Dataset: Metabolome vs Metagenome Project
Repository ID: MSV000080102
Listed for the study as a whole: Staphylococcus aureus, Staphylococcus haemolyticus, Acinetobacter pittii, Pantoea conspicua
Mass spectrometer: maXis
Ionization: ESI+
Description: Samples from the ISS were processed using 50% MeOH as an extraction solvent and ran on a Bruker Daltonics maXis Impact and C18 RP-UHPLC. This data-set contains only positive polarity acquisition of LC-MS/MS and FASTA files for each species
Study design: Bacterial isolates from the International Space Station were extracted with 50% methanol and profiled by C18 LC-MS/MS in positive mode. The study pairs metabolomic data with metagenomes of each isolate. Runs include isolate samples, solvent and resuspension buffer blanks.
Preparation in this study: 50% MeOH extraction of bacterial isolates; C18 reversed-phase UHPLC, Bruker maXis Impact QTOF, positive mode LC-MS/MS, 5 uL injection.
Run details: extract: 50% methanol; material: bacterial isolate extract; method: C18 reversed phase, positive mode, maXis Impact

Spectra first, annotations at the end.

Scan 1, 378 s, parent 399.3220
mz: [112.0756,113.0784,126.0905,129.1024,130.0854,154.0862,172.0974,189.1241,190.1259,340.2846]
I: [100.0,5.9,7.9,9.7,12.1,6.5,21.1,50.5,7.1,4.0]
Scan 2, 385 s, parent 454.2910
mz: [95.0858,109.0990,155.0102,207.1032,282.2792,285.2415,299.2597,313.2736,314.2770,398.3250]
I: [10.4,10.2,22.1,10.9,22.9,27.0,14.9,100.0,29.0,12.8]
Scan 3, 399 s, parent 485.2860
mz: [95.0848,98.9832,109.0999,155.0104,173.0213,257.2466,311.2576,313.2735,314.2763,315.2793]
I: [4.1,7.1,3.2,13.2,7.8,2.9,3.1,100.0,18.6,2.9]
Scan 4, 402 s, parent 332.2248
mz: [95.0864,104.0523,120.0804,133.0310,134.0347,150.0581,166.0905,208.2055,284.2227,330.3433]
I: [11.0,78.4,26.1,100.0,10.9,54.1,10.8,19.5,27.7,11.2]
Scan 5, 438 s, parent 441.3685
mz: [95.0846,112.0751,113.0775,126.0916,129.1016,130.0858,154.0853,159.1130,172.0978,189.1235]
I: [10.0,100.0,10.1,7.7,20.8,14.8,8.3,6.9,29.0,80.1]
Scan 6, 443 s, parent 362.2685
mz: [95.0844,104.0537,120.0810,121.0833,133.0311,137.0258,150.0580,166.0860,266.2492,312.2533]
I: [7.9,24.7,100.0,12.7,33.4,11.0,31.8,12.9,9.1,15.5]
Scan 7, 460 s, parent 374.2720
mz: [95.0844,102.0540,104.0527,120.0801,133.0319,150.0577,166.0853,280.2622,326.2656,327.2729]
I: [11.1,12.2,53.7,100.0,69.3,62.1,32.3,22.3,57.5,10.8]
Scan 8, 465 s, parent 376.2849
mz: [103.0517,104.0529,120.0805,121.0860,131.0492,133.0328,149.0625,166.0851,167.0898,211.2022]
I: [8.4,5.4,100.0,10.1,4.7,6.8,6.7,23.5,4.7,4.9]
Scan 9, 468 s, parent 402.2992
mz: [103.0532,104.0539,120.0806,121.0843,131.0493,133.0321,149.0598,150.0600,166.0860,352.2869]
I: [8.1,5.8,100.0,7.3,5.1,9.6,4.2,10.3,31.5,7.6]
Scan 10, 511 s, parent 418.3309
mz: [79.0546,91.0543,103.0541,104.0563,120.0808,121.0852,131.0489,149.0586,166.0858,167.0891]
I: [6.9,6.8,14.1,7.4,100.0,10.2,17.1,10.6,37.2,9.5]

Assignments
1 (399.3220): C22H43N2O4+; most likely C22H42N2O4 as [M+H]+. No structure assigned.
Peaks:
  340.2846 C20H38NO3+ (C2H5NO lost)
  189.1241 C8H17N2O3+
  172.0974 C8H14NO3+
  154.0862 C8H12NO2+
  130.0854 C6H12NO2+
  129.1024 C6H13N2O+
  126.0905 C7H12NO+
  112.0756 C6H10NO+
Chance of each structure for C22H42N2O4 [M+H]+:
  CCCCCCCCCCCCCC(=O)NCCCCC(NC(C)=O)C(=O)O (in silico) 11%
  CCCCCCCCCCCCCC(=O)NC(CCCCNC(C)=O)C(=O)O (in silico) 4%
  none of these 85%
2 (454.2910): lysophosphatidylethanolamine; LPE 16:0; C21H44NO7P; [M+H]+.
Peaks:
  313.2736 C19H37O3+
  285.2415 C17H33O3+
  282.2792 C18H36NO+
  155.0102 C3H8O5P+
  95.0858 C7H11+
3 (485.2860): [M+H]+ of C22H45O9P. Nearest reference: LPG 16:0; the fit is partial. Branching and the place of the chain on the backbone are not determined.
Peaks:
  313.2735 C19H37O3+
  257.2466 C16H33O2+
  173.0213 C3H10O6P+
  155.0104 C3H8O5P+
4 (332.2248): [M+H]+ of C17H33NO3S. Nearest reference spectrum Met-C12:0, CCCCCCCCCCCC(=O)NC(CCSC)C(=O)O; the fit is partial, so an isomer is as likely. Chain isomers are possible.
Peaks:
  284.2227 C16H30NO3+ (CH4S lost)
  208.2055 C14H26N+
  150.0581 C5H12NO2S+
  133.0310 C5H9O2S+
  120.0804 C8H10N+
  104.0523 C4H10NS+
  95.0864 C7H11+
5 (441.3685): C25H49N2O4+; most likely C25H48N2O4 as [M+H]+. No structure assigned.
Peaks:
  189.1235 C8H17N2O3+
  159.1130 C7H15N2O2+
  154.0853 C8H12NO2+
  130.0858 C6H12NO2+
  129.1016 C6H13N2O+
  126.0916 C7H12NO+
  112.0751 C6H10NO+
  95.0846 C7H11+
6 (362.2685): C22H36NO3+; most likely C22H35NO3 as [M+H]+. No structure assigned. Class: Carboxylic acids and derivatives.
Peaks:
  312.2533 C18H34NO3+ (C4H2 lost)
  166.0860 C9H12NO2+
  120.0810 C8H10N+
Chance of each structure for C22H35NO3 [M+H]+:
  3-phenyl-2-(tridecanoylamino)propanoic acid, CCCCCCCCCCCCC(=O)NC(Cc1ccccc1)C(=O)O (in silico) 7%
  none of these 93%
7 (374.2720): C20H40NO3S+; most likely C20H39NO3S as [M+H]+. No structure assigned. Class: Carboxylic acids and derivatives.
Peaks:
  280.2622 C18H34NO+ (C2H6O2S lost)
  166.0853 C9H12NO2+
  150.0577 C5H12NO2S+
  133.0319 C5H9O2S+
  120.0801 C8H10N+
  104.0527 C4H10NS+
  102.0540 C4H8NO2+
  95.0844 C7H11+
8 (376.2849): C23H38NO3+; most likely C23H37NO3 as [M+H]+. No structure assigned. Class: Carboxylic acids and derivatives.
Peaks:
  166.0851 C9H12NO2+
  131.0492 C9H7O+
  120.0805 C8H10N+
Chance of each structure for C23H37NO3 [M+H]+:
  N-Tetradecanoylphenylalanine, CCCCCCCCCCCCCC(=O)NC(Cc1ccccc1)C(=O)O 33%
  none of these 67%
9 (402.2992): C25H40NO3+; most likely C25H39NO3 as [M+H]+. No structure assigned. Class: Carboxylic acids and derivatives.
Peaks:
  166.0860 C9H12NO2+
  149.0598 C9H9O2+
  131.0493 C9H7O+
  120.0806 C8H10N+
  103.0532 C8H7+
10 (418.3309): C26H44NO3+; most likely C26H43NO3 as [M+H]+. No structure assigned. Class: Carboxylic acids and derivatives.
Peaks:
  166.0858 C9H12NO2+
  149.0586 C9H9O2+
  131.0489 C9H7O+
  120.0808 C8H10N+
  103.0541 C8H7+
  91.0543 C7H7+
  79.0546 C6H7+
